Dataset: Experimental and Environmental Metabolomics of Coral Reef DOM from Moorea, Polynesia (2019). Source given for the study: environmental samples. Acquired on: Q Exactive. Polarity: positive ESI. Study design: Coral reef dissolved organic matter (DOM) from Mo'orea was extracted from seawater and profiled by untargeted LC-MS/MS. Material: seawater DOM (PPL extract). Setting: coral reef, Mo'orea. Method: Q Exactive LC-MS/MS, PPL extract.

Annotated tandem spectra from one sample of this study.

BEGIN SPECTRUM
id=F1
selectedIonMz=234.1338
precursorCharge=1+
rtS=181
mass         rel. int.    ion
216.1234     232          C10H18NO4+ (loss of H2O)
216.1024     75
202.1071     71           C9H16NO4+ (loss of CH4O)
199.0967     51           C10H15O4+ (loss of H2O + NH3)
198.1125     68           C10H16NO3+ (loss of 2 H2O)
184.0971     67           C9H14NO3+ (loss of CH6O2)
174.1131     78           C8H16NO3+ (loss of C2H4O2)
130.0500     63           C5H8NO3+
124.0758     44           C7H10NO+
104.0707     999          C4H10NO2+
103.0755     39
88.0395      68           C3H6NO2+
87.0443      40
85.0650      57           C5H9O+
END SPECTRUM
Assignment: Ion C10H20NO5+, likely [M+H]+ of C10H19NO5; structure open.

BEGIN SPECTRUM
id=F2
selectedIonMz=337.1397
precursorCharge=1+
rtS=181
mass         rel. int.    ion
337.1399     999          precursor
320.1152     96
319.1652     90
319.1286     376          C16H19N2O5+ (loss of H2O)
305.1138     144          C15H17N2O5+ (loss of CH4O)
301.1164     88
291.1335     118          C15H19N2O4+ (loss of CH2O2)
287.1034     58           C15H15N2O4+ (loss of CH6O2)
277.1183     92           C14H17N2O4+ (loss of C2H4O2)
275.1392     68           C15H19N2O3+ (loss of CH2O3)
274.1078     53           C15H16NO4+ (loss of CH5NO2)
273.1191     66
138.0913     62           C8H12NO+
124.0761     50           C7H10NO+
END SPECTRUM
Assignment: Tentative composition C16H21N2O6+.

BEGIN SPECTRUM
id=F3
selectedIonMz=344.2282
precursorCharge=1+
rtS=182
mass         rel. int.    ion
327.2016     360          C14H31O8+ (loss of NH3)
327.1447     37
327.1095     73
309.1342     74
309.0980     88
291.1236     58
291.0874     47
283.1755     41           C12H27O7+ (loss of C2H7NO)
281.1034     47
263.0922     44
239.1491     37
177.1124     157          C8H17O4+
133.0860     728          C6H13O3+
89.0598      999          C4H9O2+
END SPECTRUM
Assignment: [M+NH4]+ of C14H30O8: heptaethylene glycol, OCCOCCOCCOCCOCCOCCOCCO, or an isomer much like it.
Chance of each structure for C14H30O8 [M+NH4]+: heptaethylene glycol, OCCOCCOCCOCCOCCOCCOCCO, p=15%; something else, p=85%

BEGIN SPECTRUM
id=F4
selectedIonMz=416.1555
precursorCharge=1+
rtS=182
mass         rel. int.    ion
399.1277     465
381.1568     296
381.1185     999          C18H21O9+ (loss of H2O + NH3)
363.1455     384
363.1077     776          C18H19O8+ (loss of 2 H2O + NH3)
353.1241     371          C17H21O8+ (loss of CH5NO2)
345.1346     288
345.0968     327          C18H17O7+ (loss of H9NO3)
335.1133     676          C17H19O7+ (loss of CH7NO3)
317.1389     243
317.1025     523          C17H17O6+ (loss of CH9NO4)
289.1075     335          C16H17O5+
271.0971     260          C16H15O4+
97.0286      217          C5H5O2+
END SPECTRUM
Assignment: Ion C18H26NO10+, likely [M+NH4]+ of C18H22O10; structure open.

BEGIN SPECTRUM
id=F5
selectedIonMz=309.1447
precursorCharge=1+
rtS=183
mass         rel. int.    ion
309.1463     999          precursor
292.1205     105
292.0835     58
291.1350     362          C15H19N2O4+ (loss of H2O)
291.0986     236
277.1199     88
274.1087     52           C15H16NO4+ (loss of H2O + NH3)
273.1232     77           C15H17N2O3+ (loss of 2 H2O)
265.1561     48
264.1244     63
263.1399     102          C14H19N2O3+ (loss of CH2O2)
247.1448     78           C14H19N2O2+ (loss of CH2O3)
246.1128     86           C14H16NO3+ (loss of CH5NO2)
124.0758     61           C7H10NO+
END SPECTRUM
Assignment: Composition C15H21N2O5+; not identified further.

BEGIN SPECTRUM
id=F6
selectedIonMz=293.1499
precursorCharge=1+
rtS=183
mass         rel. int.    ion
293.1509     999          precursor
276.1243     44           C15H18NO4+ (loss of NH3)
275.1393     197          C15H19N2O3+ (loss of H2O)
275.1032     66
261.1240     48           C14H17N2O3+ (loss of CH4O)
243.0767     46
233.0942     59
216.0660     96           C12H10NO3+ (loss of C3H11NO)
215.0822     73           C12H11N2O2+ (loss of C3H10O2)
206.1182     47           C12H16NO2+ (loss of C3H5NO2)
188.0708     63           C11H10NO2+
173.0713     97           C10H9N2O+
162.0915     91           C10H12NO+
146.0603     226          C9H8NO+
END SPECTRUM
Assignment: Composition C15H21N2O4+; not identified further.
Chance of each structure for C15H20N2O4 [M+H]+: Epiderstatin, CC1CC(C)C(O)=NC1=CC(=O)CC1CC(=O)N=C(O)C1, p=7%; Bripiodionen, CC(C)C1OC(=C2C(=O)C(CC(N)=O)N=C2O)C=CC1C, p=3%; something else, p=90%

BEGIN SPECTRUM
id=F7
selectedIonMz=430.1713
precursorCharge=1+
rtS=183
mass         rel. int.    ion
413.1547     297
395.1345     999          C19H23O9+ (loss of H2O + NH3)
395.0964     612
377.1238     899          C19H21O8+ (loss of 2 H2O + NH3)
377.0852     331
367.1403     320          C18H23O8+ (loss of CH5NO2)
367.1028     374          C17H19O9+ (loss of C2H9NO)
359.1126     460          C19H19O7+ (loss of H9NO3)
349.1288     668          C18H21O7+ (loss of CH7NO3)
349.0916     421          C17H17O8+ (loss of C2H11NO2)
331.1182     662          C18H19O6+ (loss of CH9NO4)
313.1070     301          C18H17O5+
303.1232     332          C17H19O5+
285.1125     329          C17H17O4+
END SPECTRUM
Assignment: Ion C19H28NO10+, likely [M+NH4]+ of C19H24O10; structure open.

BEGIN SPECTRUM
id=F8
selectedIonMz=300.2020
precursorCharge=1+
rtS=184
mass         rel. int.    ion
283.1757     528          C12H27O7+ (loss of NH3)
283.1201     132
282.1346     71
282.0976     96
265.1077     109
254.1027     51
247.0966     69
219.1017     53
177.1124     179
168.0657     81
133.0861     632          C6H13O3+ from *CCOCCOCCO
117.0547     135          C5H9O3+
89.0599      999          C4H9O2+ from *CCOCCO
87.0442      58           C4H7O2+
END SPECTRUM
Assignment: [M+NH4]+ of C12H26O7: Hexaethylene glycol, OCCOCCOCCOCCOCCOCCO. Likely class: Organooxygen compounds.
Chance of each structure for C12H26O7 [M+NH4]+: Hexaethylene glycol, OCCOCCOCCOCCOCCOCCO, p=91%; something else, p=9%

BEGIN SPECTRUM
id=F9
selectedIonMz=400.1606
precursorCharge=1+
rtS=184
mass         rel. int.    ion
400.1556     230
383.1359     575
365.1245     999          C18H21O8+ (loss of H2O + NH3)
365.0860     350
347.1502     237
347.1134     703          C18H19O7+ (loss of 2 H2O + NH3)
337.1303     322
337.0925     216          C16H17O8+ (loss of C2H9NO)
329.1021     279          C18H17O6+ (loss of H9NO3)
319.1185     573          C17H19O6+ (loss of CH7NO3)
319.0815     203          C16H15O7+ (loss of C2H11NO2)
301.1075     402          C17H17O5+ (loss of CH9NO4)
273.1126     264          C16H17O4+
99.0441      213          C5H7O2+
END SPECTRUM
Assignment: Ion C18H26NO9+, likely [M+NH4]+ of C18H22O9; structure open.

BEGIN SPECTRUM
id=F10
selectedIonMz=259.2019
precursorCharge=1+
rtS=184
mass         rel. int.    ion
259.2023     779          precursor
242.1758     122          C13H24NO3+ (loss of NH3)
242.1393     106
227.1756     68           C12H23N2O2+ (loss of CH4O)
214.1440     77           C11H20NO3+ (loss of C2H7N)
209.1651     135          C12H21N2O+ (loss of CH6O2)
146.1177     71           C7H16NO2+
128.0707     97           C6H10NO2+
117.1387     51           C6H17N2+
114.0915     999          C6H12NO+
111.0442     91           C6H7O2+
100.1122     538          C6H14N+
100.0758     38
96.0809      33
END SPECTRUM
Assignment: Ion C13H27N2O3+, likely [M+H]+ of C13H26N2O3; structure open. Likely class: Fatty Acyls.

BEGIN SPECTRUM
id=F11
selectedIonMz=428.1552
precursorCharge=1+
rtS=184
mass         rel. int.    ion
411.1277     600
393.1572     299
393.1197     999          C19H21O9+ (loss of H2O + NH3)
375.1456     377
375.1078     665          C19H19O8+ (loss of 2 H2O + NH3)
365.1250     404
357.1339     230
357.0974     240          C19H17O7+ (loss of H9NO3)
347.1505     225
347.1134     562          C18H19O7+ (loss of CH7NO3)
329.1389     273
329.1022     401          C18H17O6+ (loss of CH9NO4)
319.1184     225          C17H19O6+
301.1077     321          C17H17O5+
END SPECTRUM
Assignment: Ion C19H26NO10+, likely [M+NH4]+ of C19H22O10; structure open.

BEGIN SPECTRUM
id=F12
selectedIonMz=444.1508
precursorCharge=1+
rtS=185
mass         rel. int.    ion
427.1168     433
409.1537     529
409.1133     999          C19H21O10+ (loss of H2O + NH3)
391.1404     658
391.1020     640          C19H19O9+ (loss of 2 H2O + NH3)
381.1167     464
373.1292     431
373.0911     280          C19H17O8+ (loss of H9NO3)
363.1455     374
363.1078     730          C18H19O8+ (loss of CH7NO3)
345.1345     514
345.0971     540          C18H17O7+ (loss of CH9NO4)
335.1132     272          C17H19O7+
317.1030     355          C17H17O6+
END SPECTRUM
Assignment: Ion C19H26NO11+, likely [M+NH4]+ of C19H22O11; structure open.

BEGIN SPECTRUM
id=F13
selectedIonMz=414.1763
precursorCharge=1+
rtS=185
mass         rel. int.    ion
397.1620     400
397.1152     566
379.1403     999          C19H23O8+ (loss of H2O + NH3)
379.1023     838
361.1292     812          C19H21O7+ (loss of 2 H2O + NH3)
361.0915     473
351.1090     469          C17H19O8+ (loss of C2H9NO)
343.1182     400          C19H19O6+ (loss of H9NO3)
333.1343     526          C18H21O6+ (loss of CH7NO3)
333.0975     606          C17H17O7+ (loss of C2H11NO2)
315.1232     548          C18H19O5+ (loss of CH9NO4)
315.0863     314          C17H15O6+ (loss of C2H13NO3)
101.0599     517          C5H9O2+
99.0441      311          C5H7O2+
END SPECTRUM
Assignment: Ion C19H28NO9+, likely [M+NH4]+ of C19H24O9; structure open.

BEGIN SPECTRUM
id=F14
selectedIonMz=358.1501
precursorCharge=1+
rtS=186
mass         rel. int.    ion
341.1249     682
323.1497     252
323.1136     999          C16H19O7+ (loss of H2O + NH3)
305.1389     290
305.1026     623          C16H17O6+ (loss of 2 H2O + NH3)
295.1185     416          C15H19O6+ (loss of CH5NO2)
277.1077     514          C15H17O5+ (loss of CH7NO3)
259.0970     353          C15H15O4+ (loss of CH9NO4)
231.1021     284          C14H15O3+
133.0862     251          C6H13O3+
114.0915     265
103.0392     487          C4H7O3+
89.0599      356          C4H9O2+
87.0443      224          C4H7O2+
END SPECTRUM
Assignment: Composition C16H24NO8+; not identified further.

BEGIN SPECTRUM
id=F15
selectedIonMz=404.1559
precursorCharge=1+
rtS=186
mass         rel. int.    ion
387.1250     266
369.1186     999          C17H21O9+ (loss of H2O + NH3)
351.1449     419
351.1078     866          C17H19O8+ (loss of 2 H2O + NH3)
341.1237     370          C16H21O8+ (loss of CH5NO2)
333.1341     365
333.0970     455          C17H17O7+ (loss of H9NO3)
323.1130     767          C16H19O7+ (loss of CH7NO3)
309.0976     250          C15H17O7+ (loss of C2H9NO3)
305.1023     613          C16H17O6+ (loss of CH9NO4)
277.1075     344          C15H17O5+
263.0919     290          C14H15O5+
259.0970     285          C15H15O4+
217.0863     297          C13H13O3+
END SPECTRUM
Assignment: Ion C17H26NO10+, likely [M+NH4]+ of C17H22O10; structure open.

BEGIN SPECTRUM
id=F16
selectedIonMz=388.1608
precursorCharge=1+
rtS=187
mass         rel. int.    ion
371.1349     347          C17H23O9+ (loss of NH3)
353.1239     999          C17H21O8+ (loss of H2O + NH3)
353.0866     388
335.1497     267
335.1131     831          C17H19O7+ (loss of 2 H2O + NH3)
335.0762     224
325.1292     275          C16H21O7+ (loss of CH5NO2)
325.0924     279          C15H17O8+ (loss of C2H9NO)
317.1027     368          C17H17O6+ (loss of H9NO3)
307.1183     577          C16H19O6+ (loss of CH7NO3)
307.0815     309          C15H15O7+ (loss of C2H11NO2)
289.1075     542          C16H17O5+ (loss of CH9NO4)
261.1127     265          C15H17O4+
243.1019     241          C15H15O3+
END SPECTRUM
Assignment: Ion C17H26NO9+, likely [M+NH4]+ of C17H22O9; structure open.

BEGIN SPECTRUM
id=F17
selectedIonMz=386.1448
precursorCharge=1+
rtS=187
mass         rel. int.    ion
369.1562     248
369.1201     730
368.1316     291
351.1452     679
351.1082     999          C17H19O8+ (loss of H2O + NH3)
333.1342     624
333.0974     638          C17H17O7+ (loss of 2 H2O + NH3)
323.1138     467          C16H19O7+ (loss of CH5NO2)
315.1232     295
305.1388     333
305.1026     592          C16H17O6+ (loss of CH7NO3)
287.1280     365
287.0918     350          C16H15O5+ (loss of CH9NO4)
259.0970     310          C15H15O4+
END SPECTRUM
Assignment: Ion C17H24NO9+, likely [M+NH4]+ of C17H20O9; structure open.

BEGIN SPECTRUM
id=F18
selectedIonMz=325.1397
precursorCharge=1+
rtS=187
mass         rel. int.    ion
325.1398     999          precursor
308.1144     302
307.1651     157
307.1287     633          C15H19N2O5+ (loss of H2O)
293.1139     151          C14H17N2O5+ (loss of CH4O)
290.1033     135          C15H16NO5+ (loss of H2O + NH3)
289.1146     127
280.1167     127
279.1336     196          C14H19N2O4+ (loss of CH2O2)
265.1183     135          C13H17N2O4+ (loss of C2H4O2)
262.1071     207          C14H16NO4+ (loss of CH5NO2)
261.1213     123
218.1178     120          C13H16NO2+
124.0759     120          C7H10NO+
END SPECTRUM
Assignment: Composition C15H21N2O6+; not identified further.

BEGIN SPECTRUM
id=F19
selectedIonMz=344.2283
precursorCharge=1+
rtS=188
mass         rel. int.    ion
327.2017     362          C14H31O8+ (loss of NH3)
327.1091     22
309.1342     22
309.0976     31
308.1133     21
291.1234     23
283.1754     36
281.1028     19
239.1491     36
221.1382     25
177.1123     160          C8H17O4+ from *CCOCCOCCOCCO
133.0860     718          C6H13O3+ from *CCOCCOCCO
89.0598      999          C4H9O2+ from *CCOCCO
87.0442      32
END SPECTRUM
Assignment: [M+NH4]+ of C14H30O8: heptaethylene glycol, OCCOCCOCCOCCOCCOCCOCCO. Likely class: Organooxygen compounds.
Chance of each structure for C14H30O8 [M+NH4]+: heptaethylene glycol, OCCOCCOCCOCCOCCOCCOCCO, p=95%; something else, p=5%

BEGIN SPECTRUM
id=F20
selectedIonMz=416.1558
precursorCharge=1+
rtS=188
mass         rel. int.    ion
399.1275     424
381.1567     267
381.1186     999          C18H21O9+ (loss of H2O + NH3)
363.1456     381
363.1078     708          C18H19O8+ (loss of 2 H2O + NH3)
353.1237     397          C17H21O8+ (loss of CH5NO2)
345.1342     324
345.0970     305          C18H17O7+ (loss of H9NO3)
335.1134     688          C17H19O7+ (loss of CH7NO3)
317.1393     300
317.1026     461          C17H17O6+ (loss of CH9NO4)
289.1076     344          C16H17O5+
271.0970     255          C16H15O4+
243.1024     199          C15H15O3+
END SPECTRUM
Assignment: Ion C18H26NO10+, likely [M+NH4]+ of C18H22O10; structure open.
